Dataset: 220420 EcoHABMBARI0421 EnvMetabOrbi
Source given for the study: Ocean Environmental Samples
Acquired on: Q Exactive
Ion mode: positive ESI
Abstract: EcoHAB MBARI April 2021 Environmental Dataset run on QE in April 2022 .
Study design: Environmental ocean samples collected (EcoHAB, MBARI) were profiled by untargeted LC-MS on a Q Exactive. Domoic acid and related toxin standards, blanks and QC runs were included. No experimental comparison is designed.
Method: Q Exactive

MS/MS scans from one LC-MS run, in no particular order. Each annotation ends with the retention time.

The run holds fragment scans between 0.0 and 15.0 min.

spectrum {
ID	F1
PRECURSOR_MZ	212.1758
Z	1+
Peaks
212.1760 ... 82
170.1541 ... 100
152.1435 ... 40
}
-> C11H22N3O+; most likely C11H21N3O as [M+H]+. No structure assigned. Estimated probability 0.82. tR 5.09 min.
Peak assignments: 152.1435 C10H18N+ loss of CH4N2O; 170.1541 C10H20NO+ loss of CH2N2; 212.1760 precursor

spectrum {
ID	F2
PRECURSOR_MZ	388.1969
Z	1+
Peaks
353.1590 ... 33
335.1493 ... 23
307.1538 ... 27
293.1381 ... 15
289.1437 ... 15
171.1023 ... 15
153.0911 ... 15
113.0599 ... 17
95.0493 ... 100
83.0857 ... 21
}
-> C18H30NO8+; most likely C18H26O8 as [M+NH4]+. No structure assigned. Estimated probability 0.95. tR 5.70 min.
Peak assignments: 83.0857 C6H11+; 95.0493 C6H7O+; 113.0599 C6H9O2+; 153.0911 C9H13O2+; 171.1023 C9H15O3+; 289.1437 C17H21O4+ loss of CH9NO4; 293.1381 C16H21O5+ loss of C2H9NO3; 307.1538 C17H23O5+ loss of CH7NO3; 335.1493 C18H23O6+ loss of 2 H2O + NH3; 353.1590 C18H25O7+ loss of H2O + NH3

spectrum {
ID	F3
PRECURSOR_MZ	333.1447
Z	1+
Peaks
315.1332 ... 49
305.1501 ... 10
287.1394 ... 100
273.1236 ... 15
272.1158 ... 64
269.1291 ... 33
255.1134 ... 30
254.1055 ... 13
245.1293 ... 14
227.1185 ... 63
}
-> C17H21N2O5+; most likely C17H20N2O5 as [M+H]+. No structure assigned. Estimated probability 0.95. tR 5.25 min.
Peak assignments: 227.1185 C14H15N2O+ loss of C3H6O4; 245.1293 C14H17N2O2+ loss of C3H4O3; 254.1055 C15H14N2O2+•; 255.1134 C15H15N2O2+ loss of C2H6O3; 269.1291 C16H17N2O2+ loss of CH2O2 + H2O; 272.1158 C15H16N2O3+•; 273.1236 C15H17N2O3+ loss of C2H4O2; 287.1394 C16H19N2O3+ loss of CH2O2; 305.1501 C16H21N2O4+ loss of CO

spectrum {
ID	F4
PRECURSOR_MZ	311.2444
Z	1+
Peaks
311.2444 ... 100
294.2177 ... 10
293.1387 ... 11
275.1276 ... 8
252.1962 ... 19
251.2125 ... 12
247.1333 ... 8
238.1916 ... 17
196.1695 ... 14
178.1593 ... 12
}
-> C16H31N4O2+ fits the precursor and fragments; [M+H]+ of C16H30N4O2. Structure not assigned. tR 5.67 min.
Peak assignments: 178.1593 C12H20N+ loss of C4H11N3O2; 196.1695 C12H22NO+ loss of C4H9N3O; 238.1916 C13H24N3O+ loss of C3H7NO; 251.2125 C15H27N2O+ loss of CH4N2O; 252.1962 C15H26NO2+ loss of CH5N3; 294.2177 C16H28N3O2+ loss of NH3; 311.2444 precursor

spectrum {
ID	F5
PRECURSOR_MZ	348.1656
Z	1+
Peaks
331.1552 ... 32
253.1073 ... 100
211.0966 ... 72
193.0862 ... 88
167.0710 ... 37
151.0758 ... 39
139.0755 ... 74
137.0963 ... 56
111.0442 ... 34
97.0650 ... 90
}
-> C15H26NO8+; most likely C15H22O8 as [M+NH4]+. No structure assigned. Estimated probability 0.96. tR 5.70 min.
Peak assignments: 97.0650 C6H9O+; 111.0442 C6H7O2+; 137.0963 C9H13O+; 139.0755 C8H11O2+; 151.0758 C9H11O2+ loss of C6H15NO6; 167.0710 C9H11O3+ loss of C6H15NO5; 211.0966 C11H15O4+ loss of C4H11NO4; 253.1073 C13H17O5+ loss of C2H9NO3

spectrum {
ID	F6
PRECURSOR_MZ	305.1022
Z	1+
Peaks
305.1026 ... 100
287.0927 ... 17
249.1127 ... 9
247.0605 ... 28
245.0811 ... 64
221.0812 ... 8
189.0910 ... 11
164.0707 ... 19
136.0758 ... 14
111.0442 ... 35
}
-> Composition C16H17O6+; not identified further. Estimated probability 0.99. tR 4.76 min.
Peak assignments: 111.0442 C6H7O2+ loss of C10H10O4; 189.0910 C12H13O2+ loss of C4H4O4; 221.0812 C12H13O4+ loss of C4H4O2; 245.0811 C14H13O4+ loss of C2H4O2; 247.0605 C13H11O5+ loss of C3H6O; 249.1127 C14H17O4+ loss of C2O2; 287.0927 C16H15O5+ loss of H2O; 305.1026 precursor

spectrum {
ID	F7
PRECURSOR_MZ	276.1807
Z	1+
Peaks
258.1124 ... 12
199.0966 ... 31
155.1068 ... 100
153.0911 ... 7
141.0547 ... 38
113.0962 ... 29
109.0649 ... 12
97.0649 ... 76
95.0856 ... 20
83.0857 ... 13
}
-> C13H26NO5+; most likely C13H22O5 as [M+NH4]+. No structure assigned. Estimated probability 0.93. tR 4.69 min.
Peak assignments: 83.0857 C6H11+ loss of C7H15NO5; 95.0856 C7H11+ loss of C6H15NO5; 97.0649 C6H9O+ loss of C7H17NO4; 109.0649 C7H9O+ loss of C6H17NO4; 113.0962 C7H13O+ loss of C6H13NO4; 141.0547 C7H9O3+ loss of C6H17NO2; 155.1068 C9H15O2+ loss of C4H11NO3; 199.0966 C10H15O4+ loss of C3H11NO

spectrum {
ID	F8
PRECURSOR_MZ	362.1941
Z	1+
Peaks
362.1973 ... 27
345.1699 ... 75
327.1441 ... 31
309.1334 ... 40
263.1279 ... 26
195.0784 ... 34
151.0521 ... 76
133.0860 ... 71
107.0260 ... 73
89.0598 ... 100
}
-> Composition C14H33ClNO7+; not identified further. Estimated probability 0.91. tR 4.71 min.
Peak assignments: 89.0598 C4H9O2+; 107.0260 C4H8ClO+; 133.0860 C6H13O3+; 151.0521 C6H12ClO2+; 195.0784 C8H16ClO3+ loss of C6H17NO4; 362.1973 precursor

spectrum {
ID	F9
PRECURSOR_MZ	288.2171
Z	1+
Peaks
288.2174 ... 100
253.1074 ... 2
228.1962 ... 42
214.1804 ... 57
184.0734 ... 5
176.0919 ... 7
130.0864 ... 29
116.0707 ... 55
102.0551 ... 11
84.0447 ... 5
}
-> Composition C15H30NO4+; not identified further. Estimated probability 1.00. tR 5.54 min.
Peak assignments: 84.0447 C4H6NO+; 102.0551 C4H8NO2+ loss of C11H22O2; 116.0707 C5H10NO2+ loss of C10H20O2; 130.0864 C6H12NO2+ loss of C9H18O2; 176.0919 C7H14NO4+ loss of C8H16; 214.1804 C12H24NO2+ loss of C3H6O2; 228.1962 C13H26NO2+ loss of C2H4O2; 288.2174 precursor

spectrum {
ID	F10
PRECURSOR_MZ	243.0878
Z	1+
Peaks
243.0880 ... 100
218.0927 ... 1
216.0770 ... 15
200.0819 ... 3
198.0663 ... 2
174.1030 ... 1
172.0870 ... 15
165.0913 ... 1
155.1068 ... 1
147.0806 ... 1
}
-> C12H10N4O2, seen as [M+H]+. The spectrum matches lumichrome, c1(O)nc(O)c2nc3cc(C)c(C)cc3nc2n1 (MSI level 2). Compound class: Organoheterocyclic compounds > Pteridines and derivatives. tR 5.13 min.
Peak assignments: 172.0870 C10H10N3+ loss of C2HNO2; 198.0663 C11H8N3O+ loss of CH3NO; 200.0819 C11H10N3O+ loss of HNCO; 216.0770 C11H10N3O2+ loss of HCN; 243.0880 precursor

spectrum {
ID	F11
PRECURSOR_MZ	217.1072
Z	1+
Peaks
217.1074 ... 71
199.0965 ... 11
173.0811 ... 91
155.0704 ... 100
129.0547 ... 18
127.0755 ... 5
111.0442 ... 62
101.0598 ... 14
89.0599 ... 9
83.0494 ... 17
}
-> Composition C10H17O5+; not identified further. Estimated probability 0.99. tR 4.56 min.
Peak assignments: 83.0494 C5H7O+ loss of C5H10O4; 89.0599 C4H9O2+ loss of C6H8O3; 101.0598 C5H9O2+ loss of C5H8O3; 111.0442 C6H7O2+ loss of C4H10O3; 127.0755 C7H11O2+ loss of C3H6O3; 129.0547 C6H9O3+ loss of C4H8O2; 155.0704 C8H11O3+ loss of C2H6O2; 173.0811 C8H13O4+ loss of C2H4O; 199.0965 C10H15O4+ loss of H2O; 217.1074 precursor

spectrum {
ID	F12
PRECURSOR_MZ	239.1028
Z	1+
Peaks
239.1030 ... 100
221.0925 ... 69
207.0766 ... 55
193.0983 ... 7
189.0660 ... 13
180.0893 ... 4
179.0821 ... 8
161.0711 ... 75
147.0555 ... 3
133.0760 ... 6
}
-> C11H15N2O4+; most likely C11H14N2O4 as [M+H]+. No structure assigned. Estimated probability 0.99. tR 4.13 min.
Structure candidates for C11H14N2O4 [M+H]+, most likely first: 3-[5-(3-methoxy-3-oxopropyl)pyrazin-2-yl]propanoic acid, COC(=O)CCc1cnc(CCC(=O)O)cn1 18%; not listed 82%
Peak assignments: 133.0760 C8H9N2+ loss of C3H6O4; 161.0711 C9H9N2O+ loss of C2H6O3; 179.0821 C9H11N2O2+ loss of C2H4O2; 189.0660 C10H9N2O2+ loss of CH6O2; 193.0983 C10H13N2O2+ loss of CH2O2; 207.0766 C10H11N2O3+ loss of CH4O; 221.0925 C11H13N2O3+ loss of H2O; 239.1030 precursor

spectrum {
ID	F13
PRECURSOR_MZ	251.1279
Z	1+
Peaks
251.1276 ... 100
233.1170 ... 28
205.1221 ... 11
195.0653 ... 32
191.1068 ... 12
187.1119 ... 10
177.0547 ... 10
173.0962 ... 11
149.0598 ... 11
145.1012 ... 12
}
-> C14H19O4+; most likely C14H18O4 as [M+H]+. No structure assigned. Estimated probability 0.93. tR 5.50 min.
Peak assignments: 145.1012 C11H13+ loss of C3H6O4; 149.0598 C9H9O2+ loss of C5H10O2; 173.0962 C12H13O+ loss of C2H6O3; 177.0547 C10H9O3+ loss of C4H10O; 187.1119 C13H15O+ loss of CH2O2 + H2O; 191.1068 C12H15O2+ loss of C2H4O2; 195.0653 C10H11O4+ loss of C4H8; 205.1221 C13H17O2+ loss of CH2O2; 233.1170 C14H17O3+ loss of H2O; 251.1276 precursor

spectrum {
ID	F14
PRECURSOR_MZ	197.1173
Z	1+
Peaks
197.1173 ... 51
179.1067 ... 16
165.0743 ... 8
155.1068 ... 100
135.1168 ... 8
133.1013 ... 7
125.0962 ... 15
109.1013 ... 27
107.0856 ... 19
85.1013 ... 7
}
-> Composition C11H17O3+; not identified further. Estimated probability 1.00. tR 5.24 min.
Peak assignments: 85.1013 C6H13+ loss of C5H4O3; 107.0856 C8H11+ loss of C3H6O3; 109.1013 C8H13+ loss of C3H4O3; 125.0962 C8H13O+ loss of C3H4O2; 133.1013 C10H13+ loss of CH2O2 + H2O; 135.1168 C10H15+ loss of CH2O3; 155.1068 C9H15O2+ loss of C2H2O; 179.1067 C11H15O2+ loss of H2O; 197.1173 precursor

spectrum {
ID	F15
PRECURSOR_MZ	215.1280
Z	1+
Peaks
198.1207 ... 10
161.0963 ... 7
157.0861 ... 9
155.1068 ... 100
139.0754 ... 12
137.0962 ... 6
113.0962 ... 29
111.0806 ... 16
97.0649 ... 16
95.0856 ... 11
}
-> Composition C11H19O4+; not identified further. Class: Keto acids and derivatives. Estimated probability 1.00. tR 4.84 min.
Peak assignments: 95.0856 C7H11+ loss of C4H8O4; 97.0649 C6H9O+ loss of C5H10O3; 111.0806 C7H11O+ loss of C4H8O3; 113.0962 C7H13O+ loss of C4H6O3; 137.0962 C9H13O+ loss of C2H6O3; 139.0754 C8H11O2+ loss of C3H8O2; 155.1068 C9H15O2+ loss of C2H4O2; 157.0861 C8H13O3+ loss of C3H6O; 161.0963 C11H13O+ loss of 3 H2O

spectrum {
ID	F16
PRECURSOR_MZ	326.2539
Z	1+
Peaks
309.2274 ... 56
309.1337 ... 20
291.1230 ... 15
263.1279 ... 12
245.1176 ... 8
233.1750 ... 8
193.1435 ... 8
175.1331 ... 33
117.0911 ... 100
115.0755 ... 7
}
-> C15H36NO6+; most likely C15H32O6 as [M+NH4]+. No structure assigned. Class: Organooxygen compounds. Estimated probability 1.00. tR 5.38 min.
Peak assignments: 115.0755 C6H11O2+; 117.0911 C6H13O2+; 175.1331 C9H19O3+ loss of C6H17NO3; 193.1435 C9H21O4+ loss of C6H15NO2; 233.1750 C12H25O4+ loss of C3H11NO2; 309.2274 C15H33O6+ loss of NH3

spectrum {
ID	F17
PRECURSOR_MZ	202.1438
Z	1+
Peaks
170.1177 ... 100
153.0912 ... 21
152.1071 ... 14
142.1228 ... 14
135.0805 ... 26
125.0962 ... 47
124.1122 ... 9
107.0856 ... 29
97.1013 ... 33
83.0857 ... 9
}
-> Composition C10H20NO3+; not identified further. Class: Fatty Acyls. Estimated probability 1.00. tR 5.43 min.
Peak assignments: 83.0857 C6H11+ loss of C4H9NO3; 97.1013 C7H13+ loss of C3H7NO3; 107.0856 C8H11+ loss of C2H9NO3; 124.1122 C8H14N+ loss of C2H6O3; 125.0962 C8H13O+ loss of C2H7NO2; 135.0805 C9H11O+ loss of CH9NO2; 142.1228 C8H16NO+ loss of C2H4O2; 152.1071 C9H14NO+ loss of CH6O2; 153.0912 C9H13O2+ loss of CH7NO; 170.1177 C9H16NO2+ loss of CH4O

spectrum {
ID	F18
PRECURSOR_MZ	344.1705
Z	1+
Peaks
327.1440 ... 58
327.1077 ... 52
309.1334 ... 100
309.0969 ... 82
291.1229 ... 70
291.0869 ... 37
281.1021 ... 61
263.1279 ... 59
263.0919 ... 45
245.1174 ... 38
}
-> Composition C16H26NO7+; not identified further. Estimated probability 1.00. tR 4.07 min.
Peak assignments: 245.1174 C15H17O3+ loss of CH9NO4; 263.0919 C14H15O5+ loss of C2H11NO2; 263.1279 C15H19O4+ loss of CH7NO3; 281.1021 C14H17O6+ loss of C2H9NO; 291.1229 C16H19O5+ loss of 2 H2O + NH3; 309.1334 C16H21O6+ loss of H2O + NH3; 327.1440 C16H23O7+ loss of NH3

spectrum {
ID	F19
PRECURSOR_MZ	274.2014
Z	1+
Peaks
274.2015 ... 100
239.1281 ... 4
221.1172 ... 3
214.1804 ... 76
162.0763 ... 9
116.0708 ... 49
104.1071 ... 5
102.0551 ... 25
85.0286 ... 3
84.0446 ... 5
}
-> C14H28NO4+; most likely C14H27NO4 as [M+H]+. No structure assigned. Estimated probability 0.98. tR 4.89 min.
Structure candidates for C14H27NO4 [M+H]+, most likely first: 3-[2-carboxyethyl(octyl)amino]propanoic acid, CCCCCCCCN(CCC(=O)O)CCC(=O)O 36%; 3-[2-carboxyethyl(2-ethylhexyl)amino]propanoic acid, CCCCC(CC)CN(CCC(=O)O)CCC(=O)O 18%; not listed 46%
Peak assignments: 84.0446 C4H6NO+ loss of C10H22O3; 102.0551 C4H8NO2+ loss of C10H20O2; 104.1071 C5H14NO+ loss of C9H14O3; 116.0708 C5H10NO2+ loss of C9H18O2; 162.0763 C6H12NO4+ loss of C8H16; 214.1804 C12H24NO2+ loss of C2H4O2; 274.2015 precursor

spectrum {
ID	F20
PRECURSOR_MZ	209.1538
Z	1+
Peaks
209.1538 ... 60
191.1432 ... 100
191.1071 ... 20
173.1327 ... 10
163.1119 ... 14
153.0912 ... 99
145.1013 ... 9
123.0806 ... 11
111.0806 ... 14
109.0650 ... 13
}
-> Composition C13H21O2+; not identified further. Estimated probability 1.00. tR 5.67 min.
Structure candidates for C13H20O2 [M+H]+, most likely first: CC(=O)C=CC12OC1(C)CCCC2(C)C 7%; hydroxy-beta-ionone, CC(=O)C=CC1=C(C)CC(O)CC1(C)C 3%; not listed 90%
Peak assignments: 109.0650 C7H9O+ loss of C6H12O; 111.0806 C7H11O+ loss of C6H10O; 123.0806 C8H11O+ loss of C5H10O; 145.1013 C11H13+ loss of C2H8O2; 153.0912 C9H13O2+ loss of C4H8; 163.1119 C11H15O+ loss of C2H6O; 173.1327 C13H17+ loss of 2 H2O; 191.1432 C13H19O+ loss of H2O; 209.1538 precursor

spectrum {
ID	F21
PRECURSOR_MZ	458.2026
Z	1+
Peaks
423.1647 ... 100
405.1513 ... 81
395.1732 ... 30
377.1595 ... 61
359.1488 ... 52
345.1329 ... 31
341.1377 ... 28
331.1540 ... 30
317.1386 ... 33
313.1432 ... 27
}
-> C21H32NO10+; most likely C21H28O10 as [M+NH4]+. No structure assigned. Estimated probability 0.95. tR 5.36 min.
Peak assignments: 313.1432 C19H21O4+ loss of C2H11NO6; 317.1386 C18H21O5+ loss of C3H11NO5; 331.1540 C19H23O5+ loss of C2H9NO5; 345.1329 C19H21O6+ loss of C2H11NO4; 359.1488 C20H23O6+ loss of CH9NO4; 377.1595 C20H25O7+ loss of CH7NO3; 423.1647 C21H27O9+ loss of H2O + NH3

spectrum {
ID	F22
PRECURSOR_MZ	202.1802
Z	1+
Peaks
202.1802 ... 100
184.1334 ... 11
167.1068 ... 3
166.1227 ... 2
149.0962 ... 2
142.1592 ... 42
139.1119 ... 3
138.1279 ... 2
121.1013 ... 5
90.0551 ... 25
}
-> C11H24NO2+; most likely C11H23NO2 as [M+H]+. No structure assigned. Estimated probability 0.95. tR 4.80 min.
Peak assignments: 90.0551 C3H8NO2+ loss of C8H16; 121.1013 C9H13+ loss of C2H11NO2; 138.1279 C9H16N+ loss of C2H8O2; 139.1119 C9H15O+ loss of C2H9NO; 142.1592 C9H20N+ loss of C2H4O2; 202.1802 precursor

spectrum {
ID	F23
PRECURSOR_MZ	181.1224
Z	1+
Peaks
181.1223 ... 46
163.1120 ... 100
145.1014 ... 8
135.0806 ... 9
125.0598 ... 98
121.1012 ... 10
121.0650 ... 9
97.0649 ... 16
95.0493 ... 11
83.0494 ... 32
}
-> C11H17O2+; most likely C11H16O2 as [M+H]+. No structure assigned. Estimated probability 0.94. tR 4.12 min.
Structure candidates for C11H16O2 [M+H]+, most likely first: 3-methyl-1-(7-oxabicyclo[2.2.1]heptan-2-yl)but-2-en-1-one, CC(C)=CC(=O)C1CC2CCC1O2 10%; 2,2-dimethyl-5,6,7,8-tetrahydro-3H-chromen-4-one, CC1(C)CC(=O)C2=C(CCCC2)O1 6%; CC(C)=CC(=O)CC1CCCC1=O (in silico) 3%; not listed 81%
Peak assignments: 83.0494 C5H7O+ loss of C6H10O; 95.0493 C6H7O+ loss of C5H10O; 97.0649 C6H9O+ loss of C5H8O; 121.0650 C8H9O+ loss of C3H8O; 121.1012 C9H13+ loss of C2H4O2; 125.0598 C7H9O2+ loss of C4H8; 135.0806 C9H11O+ loss of C2H6O; 145.1014 C11H13+ loss of 2 H2O; 163.1120 C11H15O+ loss of H2O; 181.1223 precursor

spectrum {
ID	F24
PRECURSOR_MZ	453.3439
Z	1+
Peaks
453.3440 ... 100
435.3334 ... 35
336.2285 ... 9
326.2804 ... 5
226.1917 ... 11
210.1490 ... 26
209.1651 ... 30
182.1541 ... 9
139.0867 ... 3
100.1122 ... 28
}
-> Composition C24H45N4O4+; not identified further. Class: Lactams. Estimated probability 1.00. tR 4.48 min.
Peak assignments: 100.1122 C6H14N+; 139.0867 C7H11N2O+; 182.1541 C11H20NO+; 209.1651 C12H21N2O+; 210.1490 C12H20NO2+; 226.1917 C12H24N3O+; 326.2804 C18H36N3O2+ loss of C6H9NO2; 336.2285 C18H30N3O3+ loss of C6H15NO; 435.3334 C24H43N4O3+ loss of H2O; 453.3440 precursor

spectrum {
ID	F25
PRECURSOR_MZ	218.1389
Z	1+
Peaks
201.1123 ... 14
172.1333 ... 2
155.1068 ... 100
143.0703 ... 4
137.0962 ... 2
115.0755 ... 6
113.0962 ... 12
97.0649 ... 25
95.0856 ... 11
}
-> Composition C10H20NO4+; not identified further. Estimated probability 1.00. tR 4.33 min.
Peak assignments: 95.0856 C7H11+ loss of C3H9NO4; 97.0649 C6H9O+ loss of C4H11NO3; 113.0962 C7H13O+ loss of C3H7NO3; 115.0755 C6H11O2+ loss of C4H9NO2; 143.0703 C7H11O3+ loss of C3H9NO; 155.1068 C9H15O2+ loss of CH5NO2; 201.1123 C10H17O4+ loss of NH3

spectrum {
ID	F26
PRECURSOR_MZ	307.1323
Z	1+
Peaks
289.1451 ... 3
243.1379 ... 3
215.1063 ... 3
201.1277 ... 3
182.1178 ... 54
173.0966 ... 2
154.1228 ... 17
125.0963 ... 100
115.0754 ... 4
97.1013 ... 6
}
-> C12H23N2O5S+; most likely C12H22N2O5S as [M+H]+. No structure assigned. Class: Carboxylic acids and derivatives. Estimated probability 0.95. tR 5.48 min.
Structure candidates for C12H22N2O5S [M+H]+, most likely first: CCCCCC=CC(=O)NCC(=O)NCCS(=O)(=O)O (in silico) 18%; not listed 82%
Peak assignments: 97.1013 C7H13+; 125.0963 C8H13O+ loss of C4H10N2O4S; 154.1228 C9H16NO+ loss of C3H7NO4S; 182.1178 C10H16NO2+ loss of C2H7NO3S
